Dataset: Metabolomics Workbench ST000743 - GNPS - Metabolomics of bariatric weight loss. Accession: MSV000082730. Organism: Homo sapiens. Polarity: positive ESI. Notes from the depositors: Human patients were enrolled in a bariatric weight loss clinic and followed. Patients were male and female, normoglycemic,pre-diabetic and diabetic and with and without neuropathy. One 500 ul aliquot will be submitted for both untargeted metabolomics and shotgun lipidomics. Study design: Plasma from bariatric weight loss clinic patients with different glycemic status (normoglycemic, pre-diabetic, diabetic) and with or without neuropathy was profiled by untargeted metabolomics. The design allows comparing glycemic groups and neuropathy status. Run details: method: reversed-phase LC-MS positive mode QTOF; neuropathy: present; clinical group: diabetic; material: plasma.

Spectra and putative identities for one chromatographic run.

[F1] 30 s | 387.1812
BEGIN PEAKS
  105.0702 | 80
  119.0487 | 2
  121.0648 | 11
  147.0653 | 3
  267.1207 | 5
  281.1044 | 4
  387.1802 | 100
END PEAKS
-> The ion is C22H27O6+. (p = 0.99).
Peak assignments: 105.0702 C8H9+; 121.0648 C8H9O+; 267.1207 C14H19O5+ (loss of C8H8O); 387.1802 C22H27O6+ precursor

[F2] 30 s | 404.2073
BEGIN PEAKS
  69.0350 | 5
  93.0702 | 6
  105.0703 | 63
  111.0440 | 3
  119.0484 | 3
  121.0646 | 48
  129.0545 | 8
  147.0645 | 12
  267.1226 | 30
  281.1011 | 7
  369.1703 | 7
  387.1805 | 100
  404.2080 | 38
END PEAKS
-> Likely formula C22H26O6 ([M+NH4]+, ion C22H30NO6+). (p = 0.99).
Chance of each structure for C22H26O6 [M+NH4]+: Cc1ccc(C2OC3COC(c4ccc(C)cc4)OC3C(C(O)CO)O2)cc1: 47%; Cc1cccc(C2OC3COC(c4cccc(C)c4)OC3C(C(O)CO)O2)c1: 6%; Cc1ccccc1C1OC2COC(c3ccccc3C)OC2C(C(O)CO)O1: 5%; Cc1ccc(C2OCC(C3OC(c4ccc(C)cc4)OC3C(O)CO)O2)cc1: 4%; other: 38%
Peak assignments: 93.0702 C7H9+; 105.0703 C8H9+; 121.0646 C8H9O+; 129.0545 C6H9O3+; 147.0645 C6H11O4+; 267.1226 C14H19O5+ (loss of C8H11NO); 281.1011 C14H17O6+ (loss of C8H13N); 369.1703 C22H25O5+ (loss of H2O + NH3); 387.1805 C22H27O6+ (loss of NH3); 404.2080 C22H30NO6+ precursor

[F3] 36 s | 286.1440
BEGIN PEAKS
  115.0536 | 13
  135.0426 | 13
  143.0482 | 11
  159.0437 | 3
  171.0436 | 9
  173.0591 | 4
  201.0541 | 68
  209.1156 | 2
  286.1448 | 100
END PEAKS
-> [M+H]+, C17H19NO3, C(C=CC(=O)N1CCCCC1)=Cc1ccc2c(c1)OCO2, Piperine [level 2].
Peak assignments: 115.0536 C9H7+ (loss of C8H13NO3); 143.0482 C10H7O+ (loss of C7H13NO2); 159.0437 C10H7O2+ (loss of C7H13NO); 171.0436 C11H7O2+ (loss of C6H13NO); 173.0591 C11H9O2+ (*C=CC=Cc1ccc2c(c1)OCO2); 201.0541 C12H9O3+ (*C(=O)C=CC=Cc1ccc2c(c1)OCO2); 286.1448 C17H20NO3+ precursor

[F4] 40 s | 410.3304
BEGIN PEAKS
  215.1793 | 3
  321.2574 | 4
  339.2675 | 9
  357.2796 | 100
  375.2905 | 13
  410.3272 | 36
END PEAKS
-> ChenoDeoxyCholic acid, CC(CCC(=O)O)C1CCC2C3C(O)CC4CC(O)CCC4(C)C3CCC12C or a close isomer (C24H40O4, [M+NH4]+). (p = 0.96).
Chance of each structure for C24H40O4 [M+NH4]+: Deoxycholic acid, CC(CCC(=O)O)C1CCC2C3CCC4CC(O)CCC4(C)C3CC(O)C12C: 30%; ChenoDeoxyCholic acid, CC(CCC(=O)O)C1CCC2C3C(O)CC4CC(O)CCC4(C)C3CCC12C: 11%; Hyodeoxycholic acid, CC(CCC(=O)O)C1CCC2C3CC(O)C4CC(O)CCC4(C)C3CCC12C: 9%; 11beta,12beta-Dihydroxy-5beta-cholan-24-oic Acid, CC(CCC(=O)O)C1CCC2C3CCC4CCCCC4(C)C3C(O)C(O)C12C: 5%; CC(CCC(=O)O)C1CCC2C3CCC4CC(O)CCC4(C)C3C(O)CC12C: 5%; other: 40%
Peak assignments: 339.2675 C24H35O+ (loss of H9NO3); 357.2796 C24H37O2+ (loss of 2 H2O + NH3); 375.2905 C24H39O3+ (loss of H2O + NH3); 410.3272 C24H44NO4+ precursor

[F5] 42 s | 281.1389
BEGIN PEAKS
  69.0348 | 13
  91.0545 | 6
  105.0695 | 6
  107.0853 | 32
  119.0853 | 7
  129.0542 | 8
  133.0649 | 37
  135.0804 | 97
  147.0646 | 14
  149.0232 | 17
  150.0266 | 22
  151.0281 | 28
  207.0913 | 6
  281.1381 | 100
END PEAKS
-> The ion is C15H21O5+. (p = 0.99).
Peak assignments: 91.0545 C7H7+ (loss of C8H14O5); 105.0695 C8H9+ (loss of C7H12O5); 107.0853 C8H11+ (loss of C7H10O5); 119.0853 C9H11+ (loss of C6H10O5); 129.0542 C6H9O3+ (loss of C9H12O2); 133.0649 C9H9O+ (loss of C6H12O4); 135.0804 C9H11O+ (loss of C6H10O4); 147.0646 C6H11O4+ (loss of C9H10O); 149.0232 C8H5O3+ (loss of C7H16O2); 281.1381 C15H21O5+ precursor

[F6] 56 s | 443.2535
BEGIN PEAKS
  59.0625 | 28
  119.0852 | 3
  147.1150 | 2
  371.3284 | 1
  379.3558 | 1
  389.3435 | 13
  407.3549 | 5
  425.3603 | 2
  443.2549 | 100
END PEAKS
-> No annotation.

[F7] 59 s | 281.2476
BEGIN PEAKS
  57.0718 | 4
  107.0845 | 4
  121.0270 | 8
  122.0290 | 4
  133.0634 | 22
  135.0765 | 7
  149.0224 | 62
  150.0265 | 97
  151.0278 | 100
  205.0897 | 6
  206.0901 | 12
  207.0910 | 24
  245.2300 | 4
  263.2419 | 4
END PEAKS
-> Unassigned.

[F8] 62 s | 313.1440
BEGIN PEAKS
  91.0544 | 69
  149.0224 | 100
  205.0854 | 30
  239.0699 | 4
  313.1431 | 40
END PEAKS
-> The ion is C19H21O4+. Likely class: Benzene and substituted derivatives. (p = 1.00).
Peak assignments: 91.0544 C7H7+; 149.0224 C8H5O3+ (loss of C11H16O); 205.0854 C12H13O3+ (loss of C7H8O); 239.0699 C15H11O3+ (loss of C4H10O); 313.1431 C19H21O4+ precursor

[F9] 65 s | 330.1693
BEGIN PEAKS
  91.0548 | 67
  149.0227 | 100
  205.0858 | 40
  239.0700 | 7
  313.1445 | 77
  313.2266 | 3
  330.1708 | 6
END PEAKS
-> Benzyl butyl phthalate, CCCCOC(=O)c1ccccc1C(=O)OCc1ccccc1 or a close isomer (C19H20O4, [M+NH4]+). Likely class: Benzene and substituted derivatives. (p = 0.99).
Chance of each structure for C19H20O4 [M+NH4]+: Benzyl butyl phthalate, CCCCOC(=O)c1ccccc1C(=O)OCc1ccccc1: 99%; other: 1%
Peak assignments: 91.0548 C7H7+; 149.0227 C8H5O3+ (loss of C11H19NO); 205.0858 C12H13O3+ (loss of C7H11NO); 313.1445 C19H21O4+ (loss of NH3); 330.1708 C19H24NO4+ precursor

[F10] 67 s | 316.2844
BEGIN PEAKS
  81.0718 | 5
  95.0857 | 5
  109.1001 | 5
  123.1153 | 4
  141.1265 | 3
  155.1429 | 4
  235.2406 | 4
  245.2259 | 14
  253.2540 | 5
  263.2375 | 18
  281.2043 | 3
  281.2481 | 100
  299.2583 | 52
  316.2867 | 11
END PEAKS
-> Likely formula C18H34O3 ([M+NH4]+, ion C18H38NO3+). Likely class: Fatty Acyls. (p = 0.98).
Chance of each structure for C18H34O3 [M+NH4]+: 10-Oxooctadecanoic acid, CCCCCCCCC(=O)CCCCCCCCC(=O)O: 19%; FA 18:1+1O, CCCCCCCCC1OC1CCCCCCCC(=O)O: 13%; 9-Oxooctadecanoic acid, CCCCCCCCCC(=O)CCCCCCCC(=O)O: 10%; 8-oxo-octadecanoic acid, CCCCCCCCCCC(=O)CCCCCCC(=O)O: 3%; 12-Oxooctadecanoic acid, CCCCCCC(=O)CCCCCCCCCCC(=O)O: 3%; other: 52%
Peak assignments: 95.0857 C7H11+; 109.1001 C8H13+; 235.2406 C17H31+ (loss of CH7NO3); 245.2259 C18H29+ (loss of H9NO3); 263.2375 C18H31O+ (loss of 2 H2O + NH3); 281.2481 C18H33O2+ (loss of H2O + NH3); 299.2583 C18H35O3+ (loss of NH3); 316.2867 C18H38NO3+ precursor

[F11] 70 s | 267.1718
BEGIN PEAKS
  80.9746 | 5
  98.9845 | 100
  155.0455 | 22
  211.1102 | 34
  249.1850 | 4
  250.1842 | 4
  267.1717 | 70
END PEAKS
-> [M+H]+ of C12H27O4P: Tributyl phosphate, CCCCOP(=O)(OCCCC)OCCCC. (p = 0.92).
Chance of each structure for C12H27O4P [M+H]+: Tributyl phosphate, CCCCOP(=O)(OCCCC)OCCCC: 92%; other: 8%
Peak assignments: 98.9845 H4O4P+ (loss of C12H24); 155.0455 C4H12O4P+ (loss of C8H16); 211.1102 C8H20O4P+ (*OP(=O)(OCCCC)OCCCC); 267.1717 C12H28O4P+ precursor

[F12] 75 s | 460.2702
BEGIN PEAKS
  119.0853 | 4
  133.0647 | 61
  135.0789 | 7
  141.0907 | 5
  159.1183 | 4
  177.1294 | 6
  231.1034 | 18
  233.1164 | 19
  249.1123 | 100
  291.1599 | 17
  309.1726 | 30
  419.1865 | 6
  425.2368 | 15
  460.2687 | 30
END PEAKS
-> The ion is C26H38NO6+. (p = 0.91).
Peak assignments: 119.0853 C9H11+; 133.0647 C9H9O+; 141.0907 C8H13O2+; 231.1034 C17H13N+•; 233.1164 C14H17O3+; 249.1123 C14H17O4+; 291.1599 C17H23O4+ (loss of C9H15NO2); 309.1726 C20H23NO2+•; 460.2687 C26H38NO6+ precursor

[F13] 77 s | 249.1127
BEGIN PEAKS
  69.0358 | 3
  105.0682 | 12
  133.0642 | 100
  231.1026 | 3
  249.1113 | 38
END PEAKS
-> The ion is C14H17O4+. (p = 1.00).
Peak assignments: 133.0642 C9H9O+ (loss of C5H8O3); 249.1113 C14H17O4+ precursor

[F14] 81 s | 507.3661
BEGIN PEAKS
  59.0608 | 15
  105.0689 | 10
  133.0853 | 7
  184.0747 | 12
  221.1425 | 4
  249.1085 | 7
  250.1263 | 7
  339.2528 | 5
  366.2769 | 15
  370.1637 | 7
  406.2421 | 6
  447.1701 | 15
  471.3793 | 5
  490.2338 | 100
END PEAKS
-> Unknown.

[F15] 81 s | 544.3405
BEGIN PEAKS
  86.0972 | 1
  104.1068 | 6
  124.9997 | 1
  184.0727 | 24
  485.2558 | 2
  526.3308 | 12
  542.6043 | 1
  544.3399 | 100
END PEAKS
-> Fragments are those of a lysophosphatidylcholine. Mass fits LPC 20:4, C28H50NO7P, as [M+H]+.
Peak assignments: 86.0972 C5H12N+; 104.1068 C5H14NO+; 124.9997 C2H6O4P+; 184.0727 C5H15NO4P+; 526.3308 C28H49NO6P+ (loss of H2O); 544.3399 C28H51NO7P+ precursor

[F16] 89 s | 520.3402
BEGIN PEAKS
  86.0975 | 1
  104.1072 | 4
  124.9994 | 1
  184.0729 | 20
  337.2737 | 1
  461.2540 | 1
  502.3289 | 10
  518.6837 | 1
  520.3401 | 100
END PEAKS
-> lysophosphatidylcholine; LPC 18:2; C26H50NO7P; [M+H]+. Double-bond position and branching are not determined.
Peak assignments: 104.1072 C5H14NO+; 124.9994 C2H6O4P+; 184.0729 C5H15NO4P+; 502.3289 C26H49NO6P+ (loss of H2O); 520.3401 C26H51NO7P+ precursor

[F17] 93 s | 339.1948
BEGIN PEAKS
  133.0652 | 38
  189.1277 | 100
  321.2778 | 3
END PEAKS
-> The ion is C22H27O3+. (p = 0.99).
Peak assignments: 133.0652 C9H9O+; 189.1277 C13H17O+ (loss of C9H10O2)

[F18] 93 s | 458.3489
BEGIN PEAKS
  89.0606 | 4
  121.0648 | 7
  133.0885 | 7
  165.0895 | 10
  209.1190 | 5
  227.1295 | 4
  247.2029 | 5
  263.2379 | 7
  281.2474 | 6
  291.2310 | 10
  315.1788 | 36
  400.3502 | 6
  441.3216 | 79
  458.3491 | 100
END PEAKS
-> Likely formula C25H44O6 ([M+NH4]+, ion C25H48NO6+). (p = 0.96).
Chance of each structure for C25H44O6 [M+NH4]+: CCCCCCC(C)(C)c1ccc(OCCOCCOCCOCCOCCO)cc1: 50%; CCCCCCCCCc1ccc(OCCOCCOCCOCCOCCO)cc1: 6%; CCC(C)CCC(CC)c1ccc(OCCOCCOCCOCCOCCO)cc1: 4%; CCCCCC(C)(CC)c1ccc(OCCOCCOCCOCCOCCO)cc1: 4%; other: 36%
Peak assignments: 121.0648 C8H9O+; 263.2379 C18H31O+ (loss of C7H17NO5); 281.2474 C18H33O2+ (loss of C7H15NO4); 315.1788 C16H27O6+ (loss of C9H21N); 441.3216 C25H45O6+ (loss of NH3); 458.3491 C25H48NO6+ precursor

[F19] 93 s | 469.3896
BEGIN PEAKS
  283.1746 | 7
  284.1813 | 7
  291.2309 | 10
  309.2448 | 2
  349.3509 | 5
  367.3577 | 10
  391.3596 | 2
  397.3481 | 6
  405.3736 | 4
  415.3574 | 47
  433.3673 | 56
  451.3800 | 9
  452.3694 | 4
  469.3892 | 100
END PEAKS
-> Likely formula C28H52O5 ([M+H]+, ion C28H53O5+). (p = 0.85).
Peak assignments: 367.3577 C24H47O2+ (loss of C4H6O3); 397.3481 C28H45O+ (loss of H8O4); 405.3736 C27H49O2+ (loss of CH2O2 + H2O); 415.3574 C28H47O2+ (loss of 3 H2O); 433.3673 C28H49O3+ (loss of 2 H2O); 451.3800 C28H51O4+ (loss of H2O); 469.3892 C28H53O5+ precursor

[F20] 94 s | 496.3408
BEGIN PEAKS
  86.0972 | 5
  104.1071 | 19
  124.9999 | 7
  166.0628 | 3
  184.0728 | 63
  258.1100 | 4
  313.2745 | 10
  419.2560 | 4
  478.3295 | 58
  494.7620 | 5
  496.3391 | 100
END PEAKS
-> Fragments are those of a lysophosphatidylcholine. Mass fits LPC 16:0, C24H50NO7P, as [M+H]+.
Peak assignments: 86.0972 C5H12N+; 104.1071 C5H14NO+; 124.9999 C2H6O4P+; 166.0628 C5H13NO3P+; 184.0728 C5H15NO4P+; 258.1100 C8H21NO6P+; 313.2745 C19H37O3+ (loss of C5H14NO4P); 419.2560 C21H40O6P+ (loss of C3H11NO); 478.3295 C24H49NO6P+ (loss of H2O); 496.3391 C24H51NO7P+ precursor

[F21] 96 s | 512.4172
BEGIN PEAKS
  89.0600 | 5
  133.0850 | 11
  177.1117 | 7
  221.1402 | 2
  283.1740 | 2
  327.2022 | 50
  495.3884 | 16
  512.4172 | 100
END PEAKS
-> Likely formula C26H54O8 ([M+NH4]+, ion C26H58NO8+). Likely class: Organooxygen compounds. (p = 0.97).
Chance of each structure for C26H54O8 [M+NH4]+: Dodecylheptaglycol, CCCCCCCCCCCCOCCOCCOCCOCCOCCOCCOCCO: 18%; CCCCCCCCCCC(C)OCCOCCOCCOCCOCCOCCOCCO (in silico): 7%; CCCCCCCC(CCCC)OCCOCCOCCOCCOCCOCCOCCO: 6%; other: 69%
Peak assignments: 89.0600 C4H9O2+; 133.0850 C6H13O3+; 177.1117 C8H17O4+; 327.2022 C14H31O8+ (loss of C12H27N); 495.3884 C26H55O8+ (loss of NH3); 512.4172 C26H58NO8+ precursor

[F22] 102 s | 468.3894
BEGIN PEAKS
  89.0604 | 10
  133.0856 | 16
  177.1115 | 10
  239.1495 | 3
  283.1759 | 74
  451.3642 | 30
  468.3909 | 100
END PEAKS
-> Likely formula C24H50O7 ([M+NH4]+, ion C24H54NO7+). (p = 0.98).
Chance of each structure for C24H50O7 [M+NH4]+: Hexaethylene glycol monododecyl ether, CCCCCCCCCCCCOCCOCCOCCOCCOCCOCCO: 45%; CCCCCCCCCCC(C)OCCOCCOCCOCCOCCOCCO (in silico): 4%; CCCCCCCC(CCCC)OCCOCCOCCOCCOCCOCCO: 3%; other: 48%
Peak assignments: 283.1759 C12H27O7+ (loss of C12H27N); 451.3642 C24H51O7+ (loss of NH3); 468.3909 C24H54NO7+ precursor

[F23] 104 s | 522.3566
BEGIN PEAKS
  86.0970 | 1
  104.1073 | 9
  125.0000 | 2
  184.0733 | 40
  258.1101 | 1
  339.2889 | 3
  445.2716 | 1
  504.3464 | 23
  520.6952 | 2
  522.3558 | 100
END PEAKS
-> Level 3: LPC 18:1 | C26H52NO7P | [M+H]+.
Peak assignments: 104.1073 C5H14NO+; 125.0000 C2H6O4P+; 184.0733 C5H15NO4P+; 339.2889 C21H39O3+ (loss of C5H14NO4P); 504.3464 C26H51NO6P+ (loss of H2O); 522.3558 C26H53NO7P+ precursor

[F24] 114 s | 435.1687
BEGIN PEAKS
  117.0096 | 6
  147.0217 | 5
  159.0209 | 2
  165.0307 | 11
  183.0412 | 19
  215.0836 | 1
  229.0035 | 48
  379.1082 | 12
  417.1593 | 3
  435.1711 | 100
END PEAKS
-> Likely formula C19H32O7P2 ([M+H]+, ion C19H33O7P2+). Likely class: Benzene and substituted derivatives. (p = 0.95).
Chance of each structure for C19H32O7P2 [M+H]+: CC(C)(C)c1ccc(OP2OCC(CO)(COP(O)O)CO2)c(C(C)(C)C)c1 (in silico): 20%; other: 80%
Peak assignments: 159.0209 C6H8O3P+; 165.0307 C5H10O4P+; 379.1082 C15H25O7P2+ (loss of C4H8); 417.1593 C19H31O6P2+ (loss of H2O); 435.1711 C19H33O7P2+ precursor

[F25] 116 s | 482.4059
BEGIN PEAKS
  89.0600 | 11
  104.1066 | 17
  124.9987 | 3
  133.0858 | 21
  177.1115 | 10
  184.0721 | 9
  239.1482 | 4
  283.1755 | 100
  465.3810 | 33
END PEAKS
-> Likely formula C25H52O7 ([M+NH4]+, ion C25H56NO7+). (p = 0.93).
Chance of each structure for C25H52O7 [M+NH4]+: CCCCCCCCCCCCCOCCOCCOCCOCCOCCOCCO: 22%; CCCCCCCCCCCC(C)OCCOCCOCCOCCOCCOCCO (in silico): 10%; other: 68%
Peak assignments: 283.1755 C12H27O7+ (loss of C13H29N)

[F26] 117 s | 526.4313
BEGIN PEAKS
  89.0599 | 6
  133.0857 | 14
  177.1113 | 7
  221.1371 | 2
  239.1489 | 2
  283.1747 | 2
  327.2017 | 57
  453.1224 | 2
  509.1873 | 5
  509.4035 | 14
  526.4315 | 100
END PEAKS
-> Likely formula C27H56O8 ([M+NH4]+, ion C27H60NO8+). (p = 0.92).
Peak assignments: 283.1747 C12H27O7+; 327.2017 C14H31O8+ (loss of C13H29N); 509.4035 C27H57O8+ (loss of NH3); 526.4315 C27H60NO8+ precursor

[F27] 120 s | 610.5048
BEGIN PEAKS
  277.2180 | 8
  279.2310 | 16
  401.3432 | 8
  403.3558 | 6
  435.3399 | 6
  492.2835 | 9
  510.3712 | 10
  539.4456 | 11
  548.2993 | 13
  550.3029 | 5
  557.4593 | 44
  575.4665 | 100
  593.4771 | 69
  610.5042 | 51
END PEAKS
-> Likely formula C36H64O6 ([M+NH4]+, ion C36H68NO6+). (p = 0.95).
Peak assignments: 279.2310 C18H31O2+; 403.3558 C27H47O2+; 539.4456 C36H59O3+ (loss of H9NO3); 575.4665 C36H63O5+ (loss of H2O + NH3); 593.4771 C36H65O6+ (loss of NH3); 610.5042 C36H68NO6+ precursor

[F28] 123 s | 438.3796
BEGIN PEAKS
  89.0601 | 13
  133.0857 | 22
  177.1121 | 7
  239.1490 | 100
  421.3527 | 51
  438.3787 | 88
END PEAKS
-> Likely formula C23H48O6 ([M+NH4]+, ion C23H52NO6+). (p = 0.98).
Chance of each structure for C23H48O6 [M+NH4]+: 2-[2-[2-[2-(2-tridecoxyethoxy)ethoxy]ethoxy]ethoxy]ethanol, CCCCCCCCCCCCCOCCOCCOCCOCCOCCO: 20%; CCCCCCCCCCCC(C)OCCOCCOCCOCCOCCO (in silico): 8%; CC(C)CC(C)CCCC(C)CCOCCOCCOCCOCCOCCO: 3%; other: 69%
Peak assignments: 239.1490 C10H23O6+ (loss of C13H29N); 421.3527 C23H49O6+ (loss of NH3); 438.3787 C23H52NO6+ precursor

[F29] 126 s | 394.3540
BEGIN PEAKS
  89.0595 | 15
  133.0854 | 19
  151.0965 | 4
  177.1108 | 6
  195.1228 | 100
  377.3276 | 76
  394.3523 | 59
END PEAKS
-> Likely formula C21H44O5 ([M+NH4]+, ion C21H48NO5+). (p = 0.95).
Chance of each structure for C21H44O5 [M+NH4]+: 2-[2-[2-(2-tridecoxyethoxy)ethoxy]ethoxy]ethanol, CCCCCCCCCCCCCOCCOCCOCCOCCO: 26%; 2-[2-[2-[2-(11-methyldodecoxy)ethoxy]ethoxy]ethoxy]ethanol, CC(C)CCCCCCCCCCOCCOCCOCCOCCO: 3%; other: 71%
Peak assignments: 195.1228 C8H19O5+ (loss of C13H29N); 377.3276 C21H45O5+ (loss of NH3); 394.3523 C21H48NO5+ precursor

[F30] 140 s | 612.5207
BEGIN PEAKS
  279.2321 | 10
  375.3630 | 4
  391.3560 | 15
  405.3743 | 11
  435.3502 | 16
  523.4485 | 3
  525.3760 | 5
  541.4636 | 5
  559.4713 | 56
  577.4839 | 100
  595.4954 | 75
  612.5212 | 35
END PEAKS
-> Likely formula C36H66O6 ([M+NH4]+, ion C36H70NO6+). (p = 0.86).
Peak assignments: 279.2321 C18H31O2+; 375.3630 C26H47O+; 391.3560 C26H47O2+; 405.3743 C27H49O2+; 541.4636 C36H61O3+ (loss of H9NO3); 559.4713 C36H63O4+ (loss of 2 H2O + NH3); 577.4839 C36H65O5+ (loss of H2O + NH3); 595.4954 C36H67O6+ (loss of NH3); 612.5212 C36H70NO6+ precursor
